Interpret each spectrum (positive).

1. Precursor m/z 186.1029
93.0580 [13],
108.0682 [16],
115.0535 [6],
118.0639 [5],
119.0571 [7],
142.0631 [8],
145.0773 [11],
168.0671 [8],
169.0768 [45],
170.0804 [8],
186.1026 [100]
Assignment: Likely formula C11H11N3 ([M+H]+, ion C11H12N3+). Observed at 0.5 min.
Peak formulas, by exact mass: 186.1026 = C11H12N3+ precursor; 169.0768 = C11H9N2+ (NH3 lost); 118.0639 = C8H8N+ (C3H4N2 lost); 115.0535 = C9H7+ (C2H5N3 lost)

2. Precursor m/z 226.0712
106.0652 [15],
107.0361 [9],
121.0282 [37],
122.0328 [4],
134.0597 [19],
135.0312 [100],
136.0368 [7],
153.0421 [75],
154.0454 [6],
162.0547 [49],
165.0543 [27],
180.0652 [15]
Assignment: Likely formula C10H11NO5 ([M+H]+, ion C10H12NO5+). Class: Carboxylic acids and derivatives. Observed at 0.7 min.
Candidates for C10H11NO5 [M+H]+, with the chance of each: CC(Nc1c(O)cccc1C(=O)O)C(=O)O (18%); CC(Nc1cc(C(=O)O)ccc1O)C(=O)O (8%); 5-[[(1S)-1-carboxyethyl]amino]-2-hydroxybenzoic acid, CC(Nc1ccc(O)c(C(=O)O)c1)C(=O)O (5%); other (69%)
Peak formulas, by exact mass: 180.0652 = C9H10NO3+ (CH2O2 lost); 165.0543 = C9H9O3+ (CH3NO2 lost); 162.0547 = C9H8NO2+ (CH2O2 + H2O lost); 134.0597 = C8H8NO+ (C2H4O4 lost); 121.0282 = C7H5O2+ (C3H7NO3 lost); 106.0652 = C7H8N+ (C3H4O5 lost)

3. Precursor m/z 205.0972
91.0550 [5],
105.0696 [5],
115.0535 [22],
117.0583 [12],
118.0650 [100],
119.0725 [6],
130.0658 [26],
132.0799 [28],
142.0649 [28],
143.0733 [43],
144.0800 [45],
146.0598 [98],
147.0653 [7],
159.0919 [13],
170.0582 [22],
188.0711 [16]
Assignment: C11H12N2O2, seen as [M+H]+. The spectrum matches Tryptophan, NC(Cc1c[nH]c2ccccc12)C(=O)O (MSI level 2). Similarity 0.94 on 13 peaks. Observed at 0.9 min.
Peak formulas, by exact mass: 188.0711 = C11H10NO2+ (NH3 lost); 170.0582 = C11H8NO+ (H2O + NH3 lost); 159.0919 = C10H11N2+ tryptophan immonium; 146.0598 = C9H8NO+ (C2H5NO lost); 144.0800 = C10H10N+ (CH3NO2 lost); 142.0649 = C10H8N+ (CH5NO2 lost); 132.0799 = C9H10N+ from *Cc1c[nH]c2ccccc12; 130.0658 = C9H8N+ indolylmethyl (quinolinium); 118.0650 = C8H8N+ from *c1c[nH]c2ccccc12; 115.0535 = C9H7+ (C2H6N2O2 lost); 91.0550 = C7H7+ (C4H6N2O2 lost)

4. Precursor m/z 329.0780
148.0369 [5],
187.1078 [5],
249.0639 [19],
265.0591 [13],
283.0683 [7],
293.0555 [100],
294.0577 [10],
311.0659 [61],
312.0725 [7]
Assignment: Likely formula C16H12N2O6 ([M+H]+, ion C16H13N2O6+). Observed at 1.0 min.
Candidates for C16H12N2O6 [M+H]+, with the chance of each: Actinocin, Cc1c2oc3c(C)ccc(C(=O)O)c3nc-2c(C(=O)O)c(N)c1=O (11%); other (89%)
Peak formulas, by exact mass: 311.0659 = C16H11N2O5+ (H2O lost); 293.0555 = C16H9N2O4+ (2 H2O lost); 283.0683 = C15H11N2O4+ (CH2O2 lost); 265.0591 = C15H9N2O3+ (CH2O2 + H2O lost); 249.0639 = C15H9N2O2+ (CH4O4 lost)

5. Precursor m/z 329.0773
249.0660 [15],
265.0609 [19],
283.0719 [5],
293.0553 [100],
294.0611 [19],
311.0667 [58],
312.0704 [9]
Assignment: Likely formula C16H12N2O6 ([M+H]+, ion C16H13N2O6+). Observed at 1.0 min.
Candidates for C16H12N2O6 [M+H]+, with the chance of each: Actinocin, Cc1c2oc3c(C)ccc(C(=O)O)c3nc-2c(C(=O)O)c(N)c1=O (11%); other (89%)
Peak formulas, by exact mass: 311.0667 = C16H11N2O5+ (H2O lost); 293.0553 = C16H9N2O4+ (2 H2O lost); 283.0719 = C15H11N2O4+ (CH2O2 lost); 265.0609 = C15H9N2O3+ (CH2O2 + H2O lost); 249.0660 = C15H9N2O2+ (CH4O4 lost)

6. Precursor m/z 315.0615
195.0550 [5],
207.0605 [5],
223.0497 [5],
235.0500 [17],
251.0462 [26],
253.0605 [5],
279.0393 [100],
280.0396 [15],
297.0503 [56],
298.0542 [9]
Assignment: Likely formula C15H10N2O6 ([M+H]+, ion C15H11N2O6+). Observed at 1.4 min.
Peak formulas, by exact mass: 297.0503 = C15H9N2O5+ (H2O lost); 253.0605 = C14H9N2O3+ (CH2O3 lost); 223.0497 = C13H7N2O2+ (C2H4O4 lost); 195.0550 = C12H7N2O+ (C3H4O5 lost)

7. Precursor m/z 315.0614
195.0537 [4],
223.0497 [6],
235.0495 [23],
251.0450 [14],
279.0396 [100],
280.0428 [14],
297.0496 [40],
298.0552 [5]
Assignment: Likely formula C15H10N2O6 ([M+H]+, ion C15H11N2O6+). Observed at 1.4 min.
Peak formulas, by exact mass: 297.0496 = C15H9N2O5+ (H2O lost); 223.0497 = C13H7N2O2+ (C2H4O4 lost); 195.0537 = C12H7N2O+ (C3H4O5 lost)

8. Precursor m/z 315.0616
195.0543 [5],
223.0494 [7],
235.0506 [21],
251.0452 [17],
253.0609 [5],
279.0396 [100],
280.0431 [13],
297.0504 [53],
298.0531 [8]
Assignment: Likely formula C15H10N2O6 ([M+H]+, ion C15H11N2O6+). Observed at 1.5 min.
Peak formulas, by exact mass: 297.0504 = C15H9N2O5+ (H2O lost); 253.0609 = C14H9N2O3+ (CH2O3 lost); 223.0494 = C13H7N2O2+ (C2H4O4 lost); 195.0543 = C12H7N2O+ (C3H4O5 lost)

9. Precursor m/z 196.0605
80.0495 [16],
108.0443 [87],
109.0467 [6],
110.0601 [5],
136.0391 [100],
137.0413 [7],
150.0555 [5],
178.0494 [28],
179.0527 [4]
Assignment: The ion is C9H10NO4+. Class: Benzene and substituted derivatives. Observed at 1.5 min.
Peak formulas, by exact mass: 178.0494 = C9H8NO3+ (H2O lost); 150.0555 = C8H8NO2+ (CH2O2 lost); 136.0391 = C7H6NO2+ (C2H4O2 lost); 110.0601 = C6H8NO+ (C3H2O3 lost); 108.0443 = C6H6NO+ (C3H4O3 lost); 80.0495 = C5H6N+ (C4H4O4 lost)

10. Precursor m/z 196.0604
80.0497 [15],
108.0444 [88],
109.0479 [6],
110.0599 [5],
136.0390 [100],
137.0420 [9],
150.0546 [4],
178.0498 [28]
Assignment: The ion is C9H10NO4+. Class: Benzene and substituted derivatives. Observed at 1.6 min.
Peak formulas, by exact mass: 178.0498 = C9H8NO3+ (H2O lost); 150.0546 = C8H8NO2+ (CH2O2 lost); 136.0390 = C7H6NO2+ (C2H4O2 lost); 110.0599 = C6H8NO+ (C3H2O3 lost); 108.0444 = C6H6NO+ (C3H4O3 lost); 80.0497 = C5H6N+ (C4H4O4 lost)

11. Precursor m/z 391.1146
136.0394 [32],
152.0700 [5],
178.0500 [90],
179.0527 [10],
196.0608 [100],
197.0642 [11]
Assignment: The ion is C18H19N2O8+. Class: Benzene and substituted derivatives. Observed at 1.6 min.
Peak formulas, by exact mass: 196.0608 = C9H10NO4+ (C9H9NO4 lost); 178.0500 = C9H8NO3+; 152.0700 = C8H10NO2+; 136.0394 = C7H6NO2+

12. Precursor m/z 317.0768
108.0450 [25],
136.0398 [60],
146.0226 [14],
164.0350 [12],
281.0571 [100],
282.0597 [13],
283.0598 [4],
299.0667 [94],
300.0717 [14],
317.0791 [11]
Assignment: Likely formula C15H12N2O6 ([M+H]+, ion C15H13N2O6+). Class: Benzene and substituted derivatives. Observed at 2.4 min.
Peak formulas, by exact mass: 317.0791 = C15H13N2O6+ precursor; 299.0667 = C15H11N2O5+ (H2O lost); 281.0571 = C15H9N2O4+ (2 H2O lost); 164.0350 = C8H6NO3+ (C7H7NO3 lost); 136.0398 = C7H6NO2+ (C8H7NO4 lost); 108.0450 = C6H6NO+

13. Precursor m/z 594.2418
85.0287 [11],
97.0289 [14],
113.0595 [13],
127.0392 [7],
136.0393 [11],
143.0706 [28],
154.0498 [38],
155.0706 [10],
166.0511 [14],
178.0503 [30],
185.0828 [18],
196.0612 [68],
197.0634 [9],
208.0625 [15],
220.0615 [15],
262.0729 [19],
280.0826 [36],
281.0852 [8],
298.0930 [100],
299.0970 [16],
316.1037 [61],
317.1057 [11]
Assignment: The ion is C25H40NO15+. Class: Benzene and substituted derivatives. Observed at 2.6 min.
Peak formulas, by exact mass: 316.1037 = C13H18NO8+; 298.0930 = C13H16NO7+; 280.0826 = C13H14NO6+; 220.0615 = C11H10NO4+; 196.0612 = C9H10NO4+; 178.0503 = C9H8NO3+; 155.0706 = C8H11O3+; 154.0498 = C7H8NO3+; 143.0706 = C7H11O3+; 136.0393 = C7H6NO2+; 127.0392 = C6H7O3+; 113.0595 = C6H9O2+; 97.0289 = C5H5O2+; 85.0287 = C4H5O2+

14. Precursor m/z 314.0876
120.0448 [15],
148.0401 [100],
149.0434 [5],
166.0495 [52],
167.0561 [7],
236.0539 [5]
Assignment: Likely formula C13H15NO8 ([M+H]+, ion C13H16NO8+). Observed at 2.7 min.
Peak formulas, by exact mass: 236.0539 = C11H10NO5+ (C2H6O3 lost); 167.0561 = C5H11O6+ (C8H5NO2 lost); 166.0495 = C8H8NO3+ (C5H8O5 lost); 148.0401 = C8H6NO2+ (C5H10O6 lost); 120.0448 = C7H6NO+ (C6H10O7 lost)

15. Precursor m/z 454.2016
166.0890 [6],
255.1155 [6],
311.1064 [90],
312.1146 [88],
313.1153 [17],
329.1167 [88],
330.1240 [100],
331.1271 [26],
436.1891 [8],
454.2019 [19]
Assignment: C22H25FN7O3+ fits the precursor and fragments; [M+H]+ of C22H24FN7O3. Structure not assigned. Observed at 3.7 min.
Peak formulas, by exact mass: 454.2019 = C22H25FN7O3+ precursor; 436.1891 = C22H23FN7O2+ (H2O lost)

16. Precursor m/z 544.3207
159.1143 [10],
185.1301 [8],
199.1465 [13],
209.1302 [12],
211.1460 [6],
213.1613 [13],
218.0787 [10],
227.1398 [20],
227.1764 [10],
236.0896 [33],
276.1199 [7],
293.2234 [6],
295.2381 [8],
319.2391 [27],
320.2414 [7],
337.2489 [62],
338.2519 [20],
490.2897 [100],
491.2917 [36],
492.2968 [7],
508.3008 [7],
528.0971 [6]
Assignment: Likely formula C31H45NO7 ([M+H]+, ion C31H46NO7+). Observed at 5.4 min.
Candidates for C31H45NO7 [M+H]+, with the chance of each: CC(CCC(=O)Nc1ccc(O)c(C(=O)O)c1)C1CCC2C3C(O)CC4CC(O)CCC4(C)C3CC(O)C12C (in silico) (19%); other (81%)
Peak formulas, by exact mass: 508.3008 = C31H42NO5+ (2 H2O lost); 319.2391 = C24H31+; 293.2234 = C22H29+; 236.0896 = C12H14NO4+; 211.1460 = C16H19+; 209.1302 = C16H17+; 199.1465 = C15H19+

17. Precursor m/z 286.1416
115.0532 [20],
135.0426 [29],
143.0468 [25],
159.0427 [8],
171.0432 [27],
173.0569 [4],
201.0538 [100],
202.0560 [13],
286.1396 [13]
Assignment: Level 2: Piperine | C17H19NO3 | [M+H]+ | O=C(C=CC=Cc1ccc2c(c1)OCO2)N1CCCCC1 Stereochemistry is not determined. Belongs to Alkaloids and derivatives. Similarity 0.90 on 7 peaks. Observed at 5.5 min.
Peak formulas, by exact mass: 201.0538 = C12H9O3+ from *C(=O)C=CC=Cc1ccc2c(c1)OCO2; 171.0432 = C11H7O2+ (C6H13NO lost); 159.0427 = C10H7O2+ (C7H13NO lost); 135.0426 = C8H7O2+ (C9H13NO lost); 115.0532 = C9H7+ (C8H13NO3 lost)

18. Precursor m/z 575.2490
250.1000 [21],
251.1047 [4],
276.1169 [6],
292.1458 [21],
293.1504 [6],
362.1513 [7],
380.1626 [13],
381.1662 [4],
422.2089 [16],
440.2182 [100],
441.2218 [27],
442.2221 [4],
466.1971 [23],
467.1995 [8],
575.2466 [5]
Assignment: para-Hydroxyatorvastatin, CC(C)c1c(C(=O)Nc2ccc(O)cc2)c(-c2ccccc2)c(-c2ccc(F)cc2)n1CCC(O)CC(O)CC(=O)O or a close isomer (C33H35FN2O6, [M+H]+). Class: Pyrroles. Observed at 5.7 min.
Candidates for C33H35FN2O6 [M+H]+, with the chance of each: para-Hydroxyatorvastatin, CC(C)c1c(C(=O)Nc2ccc(O)cc2)c(-c2ccccc2)c(-c2ccc(F)cc2)n1CCC(O)CC(O)CC(=O)O (42%); ortho-Hydroxyatorvastatin, CC(C)c1c(C(=O)Nc2ccccc2O)c(-c2ccccc2)c(-c2ccc(F)cc2)n1CCC(O)CC(O)CC(=O)O (12%); other (46%)
Peak formulas, by exact mass: 466.1971 = C30H28NO4+ (C3H8FNO2 lost); 276.1169 = C19H15FN+

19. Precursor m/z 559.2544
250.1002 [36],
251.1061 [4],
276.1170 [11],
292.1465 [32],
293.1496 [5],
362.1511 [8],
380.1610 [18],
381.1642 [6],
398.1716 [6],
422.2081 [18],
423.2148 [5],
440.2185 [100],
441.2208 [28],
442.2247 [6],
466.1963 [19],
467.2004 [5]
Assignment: Likely formula C33H35FN2O5 ([M+H]+, ion C33H36FN2O5+). Class: Pyrroles. Observed at 5.9 min.
Peak formulas, by exact mass: 466.1963 = C30H28NO4+ (C3H8FNO lost); 423.2148 = C26H31O5+ (C7H5FN2 lost); 398.1716 = C26H24NO3+ (C7H12FNO2 lost); 276.1170 = C19H15FN+

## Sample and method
Species: Homo sapiens
Mass spectrometer: impact
Material: feces
Clinical group: ulcerative colitis
Treatment: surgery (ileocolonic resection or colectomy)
Title: SEED Grants - IBD Fecal
Accession: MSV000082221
